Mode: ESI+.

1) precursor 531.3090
DOMINANT (>50%) at m/z 126.0221 [C2H8NO3S+] 179.0341 [C9H7O4+].
MAJOR (20-50%) at m/z 335.2376 86.0966 [C5H12N+] 496.2727 [C26H42NO6S+ (loss of H2O + NH3)].
MINOR (5-20%) at m/z 353.2483 478.2625 [C26H40NO5S+ (loss of 2 H2O + NH3)] 70.0655 [C4H8N+] 460.2540 197.0452 [C9H9O5+].
Assignment: Ion C26H47N2O7S+, likely [M+NH4]+ of C26H43NO7S; structure open. Likely class: Steroids and steroid derivatives. RT 3.8 min.
Candidates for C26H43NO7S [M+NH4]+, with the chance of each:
- CC(CCC(=O)NCCS(=O)(=O)O)C1CCC2C3C(=O)C(O)C4CC(O)CCC4(C)C3CCC12C (in silico), p=0.11
- 7-oxo-taurodeoxycholate, CC(CCC(=O)NCCS(=O)(=O)O)C1CCC2C3C(=O)CC4CC(O)CCC4(C)C3CC(O)C12C, p=0.04
- other, p=0.85

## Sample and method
Sample origin: Mus musculus
Instrument: Q Exactive
Preparation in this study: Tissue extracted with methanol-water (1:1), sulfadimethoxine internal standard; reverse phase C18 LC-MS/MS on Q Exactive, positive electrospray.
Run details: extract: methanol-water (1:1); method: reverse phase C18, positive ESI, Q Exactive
Study: ABX 3D Mouse Plates 1-16
Keywords: 3DMouse
Accession: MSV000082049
